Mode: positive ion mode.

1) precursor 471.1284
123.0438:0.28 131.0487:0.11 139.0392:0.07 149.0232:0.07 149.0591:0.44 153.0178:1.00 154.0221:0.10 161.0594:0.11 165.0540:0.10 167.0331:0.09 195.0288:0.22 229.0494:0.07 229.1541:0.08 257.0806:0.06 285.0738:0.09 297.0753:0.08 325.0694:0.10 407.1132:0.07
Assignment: C24H23O10+; most likely C24H22O10 as [M+H]+. No structure assigned. tR 273 s.
Fragment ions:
- 123.0438 C7H7O2+
- 131.0487 C9H7O+
- 139.0392 C7H7O3+
- 149.0232 C8H5O3+
- 149.0591 C9H9O2+
- 153.0178 C7H5O4+
- 161.0594 C10H9O2+
- 165.0540 C9H9O3+
- 167.0331 C8H7O4+
- 195.0288 C9H7O5+
- 229.0494 C13H9O4+
- 257.0806 C15H13O4+
- 285.0738 C16H13O5+
- 297.0753 C17H13O5+
- 325.0694 C18H13O6+
- 407.1132 C23H19O7+ (loss of CH2O2 + H2O)

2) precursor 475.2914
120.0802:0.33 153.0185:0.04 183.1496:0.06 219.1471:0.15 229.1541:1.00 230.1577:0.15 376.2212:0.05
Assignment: C25H39N4O5+; most likely C25H38N4O5 as [M+H]+. No structure assigned. tR 274 s.
Structure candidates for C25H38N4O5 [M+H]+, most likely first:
- CCC(C)C(NC(=O)C1CCCN1C(=O)C(Cc1ccccc1)NC(=O)C(N)C(C)C)C(=O)O (in silico), p=12%
- CC(C)CC(NC(=O)C1CCCN1C(=O)C(Cc1ccccc1)NC(=O)C(N)C(C)C)C(=O)O (in silico), p=5%
- something else, p=83%
Fragment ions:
- 120.0802 C8H10N+
- 153.0185 C7H5O4+
- 183.1496 C10H19N2O+
- 219.1471 C13H19N2O+
- 229.1541 C11H21N2O3+
- 376.2212 C20H30N3O4+ (loss of C5H9NO)

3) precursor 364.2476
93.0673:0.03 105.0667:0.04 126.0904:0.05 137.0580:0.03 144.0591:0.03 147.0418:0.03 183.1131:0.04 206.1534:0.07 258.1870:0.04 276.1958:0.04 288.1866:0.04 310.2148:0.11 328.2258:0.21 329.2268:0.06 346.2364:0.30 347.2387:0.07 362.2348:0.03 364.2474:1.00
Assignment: Ion formula C21H34NO4+; adduct and structure open. tR 276 s.
Fragment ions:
- 126.0904 C7H12NO+
- 137.0580 C8H9O2+
- 206.1534 C13H20NO+
- 276.1958 C17H26NO2+ (loss of C4H8O2)
- 310.2148 C21H28NO+ (loss of 3 H2O)
- 328.2258 C21H30NO2+ (loss of 2 H2O)
- 346.2364 C21H32NO3+ (loss of H2O)
- 364.2474 precursor

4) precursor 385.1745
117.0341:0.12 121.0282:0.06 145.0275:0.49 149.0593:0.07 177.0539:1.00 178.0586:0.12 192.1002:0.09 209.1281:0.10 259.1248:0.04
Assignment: C21H25N2O5+; most likely C21H24N2O5 as [M+H]+. No structure assigned. tR 281 s.
Structure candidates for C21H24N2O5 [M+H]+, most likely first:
- COc1cc(C=CC(=O)NCCCCNC(=O)c2ccc(O)cc2)ccc1O, p=35%
- COc1cc(C=CC(=O)NCCCCNC(=O)c2cccc(O)c2)ccc1O (in silico), p=10%
- something else, p=55%
Fragment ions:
- 117.0341 C8H5O+
- 121.0282 C7H5O2+
- 145.0275 C9H5O2+
- 149.0593 C9H9O2+
- 177.0539 C10H9O3+
- 192.1002 C11H14NO2+
- 209.1281 C11H17N2O2+

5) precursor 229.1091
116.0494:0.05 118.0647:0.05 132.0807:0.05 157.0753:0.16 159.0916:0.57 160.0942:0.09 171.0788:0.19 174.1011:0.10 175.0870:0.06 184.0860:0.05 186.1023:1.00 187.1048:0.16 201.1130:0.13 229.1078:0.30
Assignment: C12H13N4O+; most likely C12H12N4O as [M+H]+. No structure assigned. tR 287 s.
Fragment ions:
- 116.0494 C8H6N+
- 118.0647 C8H8N+
- 132.0807 C9H10N+ (loss of C3H3N3O)
- 157.0753 C10H9N2+ (loss of C2H4N2O)
- 159.0916 C10H11N2+ (loss of C2H2N2O)
- 174.1011 C10H12N3+ (loss of C2HNO)
- 175.0870 C10H11N2O+ (loss of C2H2N2)
- 184.0860 C11H10N3+ (loss of CH3NO)
- 186.1023 C11H12N3+ (loss of HNCO)
- 201.1130 C11H13N4+ (loss of CO)
- 229.1078 precursor

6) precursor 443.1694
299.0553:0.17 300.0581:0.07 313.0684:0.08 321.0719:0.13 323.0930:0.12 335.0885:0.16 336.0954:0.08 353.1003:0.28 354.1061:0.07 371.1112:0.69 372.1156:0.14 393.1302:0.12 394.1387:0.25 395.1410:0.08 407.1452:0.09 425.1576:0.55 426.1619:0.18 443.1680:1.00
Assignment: Ion formula C24H27O8+; adduct and structure open. Class: Benzopyrans. tR 290 s.
Fragment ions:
- 299.0553 C16H11O6+
- 313.0684 C17H13O6+
- 336.0954 C20H16O5+•
- 353.1003 C20H17O6+ (loss of C4H10O2)
- 371.1112 C20H19O7+ (loss of C4H8O)
- 393.1302 C23H21O6+ (loss of CH6O2)
- 394.1387 C23H22O6+•
- 407.1452 C24H23O6+ (loss of 2 H2O)
- 425.1576 C24H25O7+ (loss of H2O)
- 443.1680 precursor

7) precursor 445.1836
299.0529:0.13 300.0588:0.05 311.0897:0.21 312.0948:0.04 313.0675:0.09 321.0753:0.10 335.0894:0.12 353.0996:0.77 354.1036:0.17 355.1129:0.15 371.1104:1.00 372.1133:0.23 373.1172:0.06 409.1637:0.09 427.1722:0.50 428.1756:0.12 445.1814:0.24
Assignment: C24H29O8+; most likely C24H28O8 as [M+H]+. No structure assigned. Class: Benzopyrans. tR 303 s.
Fragment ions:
- 299.0529 C16H11O6+
- 311.0897 C18H15O5+
- 313.0675 C17H13O6+
- 371.1104 C20H19O7+ (loss of C4H10O)
- 409.1637 C24H25O6+ (loss of 2 H2O)
- 427.1722 C24H27O7+ (loss of H2O)
- 445.1814 precursor

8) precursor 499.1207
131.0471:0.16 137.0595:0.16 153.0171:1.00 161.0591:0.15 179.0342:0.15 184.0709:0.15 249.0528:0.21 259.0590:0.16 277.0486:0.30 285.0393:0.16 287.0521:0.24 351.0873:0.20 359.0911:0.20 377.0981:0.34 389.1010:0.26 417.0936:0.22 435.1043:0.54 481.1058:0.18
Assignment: C25H23O11+; most likely C25H22O11 as [M+H]+. No structure assigned. tR 312 s.
Structure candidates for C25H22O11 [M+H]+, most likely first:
- Silyamandin, COc1cc(C2C(C(=O)O)C=C(C3Oc4cc(O)cc(O)c4C(=O)C3O)C3C(=O)OCC32)ccc1O, p=25%
- something else, p=75%
Fragment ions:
- 137.0595 C8H9O2+
- 153.0171 C7H5O4+
- 161.0591 C10H9O2+
- 179.0342 C9H7O4+
- 184.0709 C9H12O4+•
- 249.0528 C16H9O3+
- 259.0590 C14H11O5+
- 277.0486 C17H9O4+
- 285.0393 C15H9O6+
- 287.0521 C15H11O6+
- 359.0911 C22H15O5+
- 377.0981 C22H17O6+
- 389.1010 C23H17O6+
- 417.0936 C24H17O7+ (loss of CH6O4)
- 435.1043 C24H19O8+ (loss of CH2O2 + H2O)

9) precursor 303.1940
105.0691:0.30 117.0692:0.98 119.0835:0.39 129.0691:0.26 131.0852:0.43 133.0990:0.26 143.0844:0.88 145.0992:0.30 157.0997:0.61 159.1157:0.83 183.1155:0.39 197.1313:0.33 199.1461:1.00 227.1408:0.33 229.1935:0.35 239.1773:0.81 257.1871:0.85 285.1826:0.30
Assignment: Level 3: related to the [M+H-H2O]+ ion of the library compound, CC1(C(=O)O)CCCC2(C)C1CCC13CC(CCC21)C1(CO)OC31, with -CH2 (-14.0157 Da). 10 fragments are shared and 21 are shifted. Ion formula C19H27O3+. The link is tentative. tR 327 s.
Fragment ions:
- 105.0691 C8H9+
- 117.0692 C9H9+
- 129.0691 C10H9+
- 131.0852 C10H11+
- 143.0844 C11H11+
- 157.0997 C12H13+
- 159.1157 C12H15+
- 183.1155 C14H15+
- 197.1313 C15H17+
- 199.1461 C15H19+
- 229.1935 C17H25+ (loss of C2H2O3)
- 239.1773 C18H23+ (loss of CH2O2 + H2O)
- 257.1871 C18H25O+ (loss of CH2O2)
- 285.1826 C19H25O2+ (loss of H2O)

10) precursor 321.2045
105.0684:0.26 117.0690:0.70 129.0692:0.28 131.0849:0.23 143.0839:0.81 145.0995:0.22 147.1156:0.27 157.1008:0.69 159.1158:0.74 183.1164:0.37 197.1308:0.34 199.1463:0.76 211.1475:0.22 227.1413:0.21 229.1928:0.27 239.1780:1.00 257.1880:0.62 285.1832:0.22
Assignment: C19H29O4+; most likely C19H28O4 as [M+H]+. No structure assigned. tR 328 s.
Fragment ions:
- 105.0684 C8H9+
- 117.0690 C9H9+
- 129.0692 C10H9+
- 131.0849 C10H11+
- 143.0839 C11H11+
- 145.0995 C11H13+
- 147.1156 C11H15+
- 157.1008 C12H13+
- 159.1158 C12H15+
- 199.1463 C15H19+
- 211.1475 C16H19+
- 227.1413 C16H19O+ (loss of C3H10O3)
- 229.1928 C17H25+ (loss of C2H4O4)
- 239.1780 C18H23+ (loss of CH6O4)
- 257.1880 C18H25O+ (loss of CH2O2 + H2O)
- 285.1832 C19H25O2+ (loss of 2 H2O)

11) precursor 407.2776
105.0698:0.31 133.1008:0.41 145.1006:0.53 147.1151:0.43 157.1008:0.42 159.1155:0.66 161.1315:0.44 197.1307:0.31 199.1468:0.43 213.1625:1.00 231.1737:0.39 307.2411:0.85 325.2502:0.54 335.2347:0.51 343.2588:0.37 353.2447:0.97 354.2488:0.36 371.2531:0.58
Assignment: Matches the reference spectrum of 3-alpha-7-beta-12-keto. Formula C24H38O5, ion [M+H]+, structure C1(C(C)CCC(=O)O)CCC2C3C(O)CC4CC(O)CCC4(C)C3CC(=O)C12C. tR 330 s.
Fragment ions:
- 105.0698 C8H9+
- 133.1008 C10H13+
- 145.1006 C11H13+
- 147.1151 C11H15+
- 157.1008 C12H13+
- 159.1155 C12H15+
- 161.1315 C12H17+
- 197.1307 C15H17+
- 199.1468 C15H19+
- 213.1625 C16H21+
- 231.1737 C16H23O+
- 307.2411 C23H31+
- 325.2502 C23H33O+ (loss of CH6O4)
- 335.2347 C24H31O+ (loss of H8O4)
- 353.2447 C24H33O2+ (loss of 3 H2O)

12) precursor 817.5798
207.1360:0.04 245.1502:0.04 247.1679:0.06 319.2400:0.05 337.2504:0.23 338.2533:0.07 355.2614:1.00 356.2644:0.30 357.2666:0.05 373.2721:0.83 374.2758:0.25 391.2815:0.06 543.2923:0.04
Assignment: Ion formula C48H81O10+; adduct and structure open. Class: Steroids and steroid derivatives. tR 334 s.
Structure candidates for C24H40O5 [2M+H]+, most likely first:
- cholic acid, CC(CCC(=O)O)C1CCC2C3C(O)CC4CC(O)CCC4(C)C3CC(O)C12C, p=30%
- something else, p=70%
Fragment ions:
- 207.1360 C13H19O2+
- 247.1679 C16H23O2+
- 319.2400 C24H31+
- 337.2504 C24H33O+
- 355.2614 C24H35O2+
- 373.2721 C24H37O3+
- 391.2815 C24H39O4+

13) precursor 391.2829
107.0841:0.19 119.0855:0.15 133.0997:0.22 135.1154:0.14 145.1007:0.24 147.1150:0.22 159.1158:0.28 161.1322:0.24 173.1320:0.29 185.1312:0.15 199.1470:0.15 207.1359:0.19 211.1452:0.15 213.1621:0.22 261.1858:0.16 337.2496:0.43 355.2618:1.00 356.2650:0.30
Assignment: [M+H-H2O]+, C24H40O5, OC(=O)CCC(C)C1CCC2C3C(O)CC4CC(O)CCC4(C)C3CC(O)C12C, cholic acid [level 2] The isomer 3a,4b,7a-trihydroxy-5b-cholanoic acid (CC(CCC(=O)O)C1CCC2C3C(O)CC4C(O)C(O)CCC4(C)C3CCC12C) fits about as well. tR 334 s.
Fragment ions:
- 107.0841 C8H11+
- 119.0855 C9H11+
- 133.0997 C10H13+
- 135.1154 C10H15+
- 145.1007 C11H13+
- 147.1150 C11H15+
- 159.1158 C12H15+
- 161.1322 C12H17+
- 173.1320 C13H17+
- 185.1312 C14H17+
- 199.1470 C15H19+
- 207.1359 C13H19O2+
- 213.1621 C16H21+
- 337.2496 C24H33O+ (loss of 3 H2O)
- 355.2618 C24H35O2+ (loss of 2 H2O)

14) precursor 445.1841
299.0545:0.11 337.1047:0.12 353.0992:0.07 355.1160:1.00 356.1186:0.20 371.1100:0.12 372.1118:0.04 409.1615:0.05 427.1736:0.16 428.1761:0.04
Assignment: C24H29O8+; most likely C24H28O8 as [M+H]+. No structure assigned. tR 335 s.
Fragment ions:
- 299.0545 C16H11O6+
- 355.1160 C20H19O6+ (loss of C4H10O2)
- 371.1100 C20H19O7+ (loss of C4H10O)
- 409.1615 C24H25O6+ (loss of 2 H2O)
- 427.1736 C24H27O7+ (loss of H2O)

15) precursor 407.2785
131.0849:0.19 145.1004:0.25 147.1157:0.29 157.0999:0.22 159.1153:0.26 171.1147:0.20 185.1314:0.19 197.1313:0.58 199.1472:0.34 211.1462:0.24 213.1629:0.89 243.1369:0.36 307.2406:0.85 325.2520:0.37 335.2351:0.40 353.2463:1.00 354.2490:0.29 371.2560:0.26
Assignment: [M+H]+ of 3-alpha-7-beta-12-keto (C24H38O5); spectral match. CC(CCC(=O)O)C1CCC2C3C(O)CC4CC(O)CCC4(C)C3CC(=O)C12C. tR 346 s.
Fragment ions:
- 131.0849 C10H11+
- 145.1004 C11H13+
- 147.1157 C11H15+
- 157.0999 C12H13+
- 159.1153 C12H15+
- 185.1314 C14H17+
- 197.1313 C15H17+
- 199.1472 C15H19+
- 211.1462 C16H19+
- 213.1629 C16H21+
- 307.2406 C23H31+
- 325.2520 C23H33O+ (loss of CH6O4)
- 335.2351 C24H31O+ (loss of H8O4)
- 353.2463 C24H33O2+ (loss of 3 H2O)
- 371.2560 C24H35O3+ (loss of 2 H2O)

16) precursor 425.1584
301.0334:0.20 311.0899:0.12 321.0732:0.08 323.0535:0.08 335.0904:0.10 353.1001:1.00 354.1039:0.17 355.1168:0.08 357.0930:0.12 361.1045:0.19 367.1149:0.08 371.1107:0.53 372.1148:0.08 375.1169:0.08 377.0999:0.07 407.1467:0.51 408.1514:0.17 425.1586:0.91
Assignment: Ion formula C24H25O7+; adduct and structure open. tR 356 s.
Fragment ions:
- 301.0334 C15H9O7+
- 311.0899 C18H15O5+
- 321.0732 C19H13O5+
- 323.0535 C18H11O6+
- 335.0904 C20H15O5+ (loss of C4H10O2)
- 353.1001 C20H17O6+ (loss of C4H8O)
- 355.1168 C20H19O6+ (loss of C4H6O)
- 357.0930 C19H17O7+ (loss of C5H8)
- 361.1045 C22H17O5+ (loss of C2H8O2)
- 367.1149 C21H19O6+ (loss of C3H6O)
- 371.1107 C20H19O7+ (loss of C4H6)
- 377.0999 C22H17O6+ (loss of C2H8O)
- 407.1467 C24H23O6+ (loss of H2O)
- 425.1586 precursor

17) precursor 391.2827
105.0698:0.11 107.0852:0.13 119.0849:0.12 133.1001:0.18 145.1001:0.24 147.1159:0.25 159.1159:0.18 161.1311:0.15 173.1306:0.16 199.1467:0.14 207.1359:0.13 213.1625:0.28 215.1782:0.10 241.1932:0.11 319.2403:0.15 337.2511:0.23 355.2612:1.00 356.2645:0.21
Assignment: Ion formula C24H39O4+; adduct and structure open. Class: Steroids and steroid derivatives. tR 363 s.
Fragment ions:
- 105.0698 C8H9+
- 107.0852 C8H11+
- 119.0849 C9H11+
- 133.1001 C10H13+
- 145.1001 C11H13+
- 147.1159 C11H15+
- 159.1159 C12H15+
- 161.1311 C12H17+
- 173.1306 C13H17+
- 199.1467 C15H19+
- 207.1359 C13H19O2+
- 213.1625 C16H21+
- 215.1782 C16H23+
- 241.1932 C18H25+
- 319.2403 C24H31+ (loss of H8O4)
- 337.2511 C24H33O+ (loss of 3 H2O)
- 355.2612 C24H35O2+ (loss of 2 H2O)

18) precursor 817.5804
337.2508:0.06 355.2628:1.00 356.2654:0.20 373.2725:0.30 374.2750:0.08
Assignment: Ion formula C48H81O10+; adduct and structure open. Class: Steroids and steroid derivatives. tR 364 s.
Structure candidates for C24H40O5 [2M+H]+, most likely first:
- cholic acid, CC(CCC(=O)O)C1CCC2C3C(O)CC4CC(O)CCC4(C)C3CC(O)C12C, p=30%
- something else, p=70%
Fragment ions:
- 337.2508 C24H33O+
- 355.2628 C24H35O2+
- 373.2725 C24H37O3+

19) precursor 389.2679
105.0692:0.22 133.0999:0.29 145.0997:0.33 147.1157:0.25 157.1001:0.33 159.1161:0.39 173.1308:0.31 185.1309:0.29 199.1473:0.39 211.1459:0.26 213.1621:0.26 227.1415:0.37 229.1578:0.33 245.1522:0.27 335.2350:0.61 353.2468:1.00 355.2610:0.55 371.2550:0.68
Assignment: Ion formula C24H37O4+; adduct and structure open. tR 368 s.
Fragment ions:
- 105.0692 C8H9+
- 133.0999 C10H13+
- 145.0997 C11H13+
- 147.1157 C11H15+
- 157.1001 C12H13+
- 159.1161 C12H15+
- 173.1308 C13H17+
- 185.1309 C14H17+
- 199.1473 C15H19+
- 211.1459 C16H19+
- 213.1621 C16H21+
- 227.1415 C16H19O+
- 229.1578 C16H21O+
- 245.1522 C16H21O2+
- 335.2350 C24H31O+ (loss of 3 H2O)
- 353.2468 C24H33O2+ (loss of 2 H2O)
- 371.2550 C24H35O3+ (loss of H2O)

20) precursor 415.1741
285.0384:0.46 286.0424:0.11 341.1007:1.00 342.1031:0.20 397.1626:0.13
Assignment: C23H27O7+; most likely C23H26O7 as [M+H]+. No structure assigned. Class: Benzopyrans. tR 372 s.
Structure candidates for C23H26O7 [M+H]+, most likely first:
- Garcinone C, CC(C)=CCc1c(O)cc2oc3cc(O)c(O)c(CCC(C)(C)O)c3c(=O)c2c1O, p=30%
- CC(C)=CCc1c(O)c(O)cc2oc3cc(O)c(CCC(C)(C)O)c(O)c3c(=O)c12, p=4%
- something else, p=66%
Fragment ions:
- 285.0384 C15H9O6+
- 341.1007 C19H17O6+ (loss of C4H10O)
- 397.1626 C23H25O6+ (loss of H2O)

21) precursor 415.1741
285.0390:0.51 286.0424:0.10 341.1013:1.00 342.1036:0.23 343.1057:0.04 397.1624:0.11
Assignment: C23H27O7+; most likely C23H26O7 as [M+H]+. No structure assigned. Class: Benzopyrans. tR 373 s.
Structure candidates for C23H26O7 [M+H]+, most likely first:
- Garcinone C, CC(C)=CCc1c(O)cc2oc3cc(O)c(O)c(CCC(C)(C)O)c3c(=O)c2c1O, p=30%
- CC(C)=CCc1c(O)c(O)cc2oc3cc(O)c(CCC(C)(C)O)c(O)c3c(=O)c12, p=4%
- something else, p=66%
Fragment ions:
- 285.0390 C15H9O6+
- 341.1013 C19H17O6+ (loss of C4H10O)
- 397.1624 C23H25O6+ (loss of H2O)

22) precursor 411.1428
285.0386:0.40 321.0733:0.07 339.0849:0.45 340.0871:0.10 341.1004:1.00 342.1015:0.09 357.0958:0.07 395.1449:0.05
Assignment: Ion formula C23H23O7+; adduct and structure open. Class: Benzopyrans. tR 374 s.
Fragment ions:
- 285.0386 C15H9O6+
- 321.0733 C19H13O5+ (loss of C4H10O2)
- 339.0849 C19H15O6+ (loss of C4H8O)
- 341.1004 C19H17O6+ (loss of C4H6O)
- 357.0958 C19H17O7+ (loss of C4H6)

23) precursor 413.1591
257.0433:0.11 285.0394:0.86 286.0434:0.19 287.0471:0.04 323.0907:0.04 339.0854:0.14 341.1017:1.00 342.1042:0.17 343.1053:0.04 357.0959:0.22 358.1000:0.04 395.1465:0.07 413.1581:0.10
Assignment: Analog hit: Garcinone C | CC(C)=CCc1c(O)cc2oc3cc(O)c(O)c(CCC(C)(C)O)c3c(=O)c2c1O | [M+H]+ | delta -2.0157 | -H2. (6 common, 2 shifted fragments) So [M+H]+ of C23H24O7. The formula is firmer than the structure. tR 381 s.
Fragment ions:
- 257.0433 C14H9O5+
- 285.0394 C15H9O6+
- 323.0907 C19H15O5+ (loss of C4H10O2)
- 339.0854 C19H15O6+ (loss of C4H10O)
- 341.1017 C19H17O6+ (loss of C4H8O)
- 357.0959 C19H17O7+ (loss of C4H8)
- 395.1465 C23H23O6+ (loss of H2O)
- 413.1581 precursor

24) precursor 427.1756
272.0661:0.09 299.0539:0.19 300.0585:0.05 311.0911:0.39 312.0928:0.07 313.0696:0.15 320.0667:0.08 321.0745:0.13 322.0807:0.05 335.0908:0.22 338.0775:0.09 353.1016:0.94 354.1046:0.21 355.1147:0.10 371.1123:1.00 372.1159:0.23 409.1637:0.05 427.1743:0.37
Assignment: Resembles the [M+H]+ spectrum of Cratoxyarborenone E (COc1c(O)cc2c(=O)c3c(O)cc(O)c(CC=C(C)C)c3oc2c1CC=C(C)C, m/z 411.1802); the precursor differs by +O. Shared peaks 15, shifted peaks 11. Formula C24H26O7, [M+H]+. The link is tentative. tR 384 s.
Fragment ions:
- 299.0539 C16H11O6+
- 311.0911 C18H15O5+
- 313.0696 C17H13O6+
- 353.1016 C20H17O6+ (loss of C4H10O)
- 355.1147 C20H19O6+ (loss of C4H8O)
- 371.1123 C20H19O7+ (loss of C4H8)
- 427.1743 precursor

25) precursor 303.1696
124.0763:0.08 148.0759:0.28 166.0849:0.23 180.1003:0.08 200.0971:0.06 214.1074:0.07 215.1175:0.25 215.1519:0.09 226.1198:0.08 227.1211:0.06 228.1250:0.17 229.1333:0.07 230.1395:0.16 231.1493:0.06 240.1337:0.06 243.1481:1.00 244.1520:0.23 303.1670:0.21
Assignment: Ion formula C17H23N2O3+; adduct and structure open. tR 386 s.
Fragment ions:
- 124.0763 C7H10NO+
- 148.0759 C9H10NO+
- 166.0849 C9H12NO2+
- 180.1003 C10H14NO2+
- 215.1175 C13H15N2O+ (loss of C4H8O2)
- 215.1519 C14H19N2+ (loss of C3H4O3)
- 228.1250 C14H16N2O+•
- 229.1333 C14H17N2O+ (loss of C3H6O2)
- 230.1395 C14H18N2O+•
- 231.1493 C14H19N2O+ (loss of C3H4O2)
- 243.1481 C15H19N2O+ (loss of C2H4O2)
- 303.1670 precursor

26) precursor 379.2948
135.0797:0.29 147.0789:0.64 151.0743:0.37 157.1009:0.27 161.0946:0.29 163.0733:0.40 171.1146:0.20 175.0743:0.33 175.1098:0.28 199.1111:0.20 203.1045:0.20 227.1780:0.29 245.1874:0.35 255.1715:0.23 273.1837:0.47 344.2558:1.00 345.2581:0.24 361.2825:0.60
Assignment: Ion formula probably C22H39N2O3+. tR 388 s.
Fragment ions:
- 135.0797 C9H11O+
- 147.0789 C10H11O+
- 151.0743 C9H11O2+
- 157.1009 C12H13+
- 161.0946 C11H13O+
- 175.0743 C11H11O2+
- 175.1098 C12H15O+
- 199.1111 C14H15O+
- 203.1045 C13H15O2+
- 245.1874 C17H25O+
- 344.2558 C22H34NO2+ (loss of H2O + NH3)
- 361.2825 C22H37N2O2+ (loss of H2O)

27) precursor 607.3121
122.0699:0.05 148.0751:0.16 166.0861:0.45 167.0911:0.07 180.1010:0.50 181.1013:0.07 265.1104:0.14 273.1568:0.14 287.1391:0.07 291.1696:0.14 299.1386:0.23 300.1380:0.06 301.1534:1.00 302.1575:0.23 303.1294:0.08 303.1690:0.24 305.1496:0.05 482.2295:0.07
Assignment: C33H43N4O7+; most likely C33H42N4O7 as [M+H]+. No structure assigned. Class: Tetrapyrroles and derivatives. tR 389 s.
Fragment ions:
- 122.0699 C6H8N3+
- 148.0751 C9H10NO+
- 166.0861 C9H12NO2+
- 180.1010 C10H14NO2+
- 273.1568 C16H21N2O2+
- 287.1391 C16H19N2O3+
- 291.1696 C16H23N2O3+
- 299.1386 C17H19N2O3+
- 300.1380 C21H18NO+
- 301.1534 C17H21N2O3+
- 303.1294 C11H19N4O6+
- 303.1690 C17H23N2O3+
- 305.1496 C16H21N2O4+

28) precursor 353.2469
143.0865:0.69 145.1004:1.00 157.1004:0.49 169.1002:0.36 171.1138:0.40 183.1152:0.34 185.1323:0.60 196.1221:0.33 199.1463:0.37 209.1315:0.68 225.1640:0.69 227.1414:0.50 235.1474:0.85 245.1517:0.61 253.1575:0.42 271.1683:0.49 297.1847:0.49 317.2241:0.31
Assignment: Ion formula C24H33O2+; adduct and structure open. Class: Steroids and steroid derivatives. May be an in-source fragment. tR 394 s.
Fragment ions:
- 145.1004 C11H13+
- 157.1004 C12H13+
- 169.1002 C13H13+
- 183.1152 C14H15+
- 185.1323 C14H17+
- 199.1463 C15H19+
- 209.1315 C16H17+
- 225.1640 C17H21+
- 227.1414 C16H19O+
- 235.1474 C18H19+
- 245.1517 C16H21O2+
- 253.1575 C18H21O+
- 271.1683 C18H23O2+ (loss of C6H10)
- 297.1847 C20H25O2+ (loss of C4H8)
- 317.2241 C24H29+ (loss of 2 H2O)

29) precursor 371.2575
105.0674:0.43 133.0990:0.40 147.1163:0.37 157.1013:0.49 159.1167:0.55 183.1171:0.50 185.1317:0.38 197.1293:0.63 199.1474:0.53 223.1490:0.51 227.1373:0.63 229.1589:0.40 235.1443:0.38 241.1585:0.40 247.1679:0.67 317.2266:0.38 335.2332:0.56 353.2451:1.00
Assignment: Ion formula C24H35O3+; adduct and structure open. Class: Steroids and steroid derivatives. May be an in-source fragment. tR 394 s.
Fragment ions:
- 147.1163 C11H15+
- 157.1013 C12H13+
- 159.1167 C12H15+
- 183.1171 C14H15+
- 185.1317 C14H17+
- 199.1474 C15H19+
- 229.1589 C16H21O+
- 241.1585 C17H21O+
- 247.1679 C16H23O2+
- 317.2266 C24H29+ (loss of 3 H2O)
- 335.2332 C24H31O+ (loss of 2 H2O)
- 353.2451 C24H33O2+ (loss of H2O)

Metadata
Listed for the study as a whole: Homo sapiens, Rattus norvegicus
Acquired on: maXis
Preparation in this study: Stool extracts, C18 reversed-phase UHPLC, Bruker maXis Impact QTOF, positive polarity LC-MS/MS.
Material: stool
Method: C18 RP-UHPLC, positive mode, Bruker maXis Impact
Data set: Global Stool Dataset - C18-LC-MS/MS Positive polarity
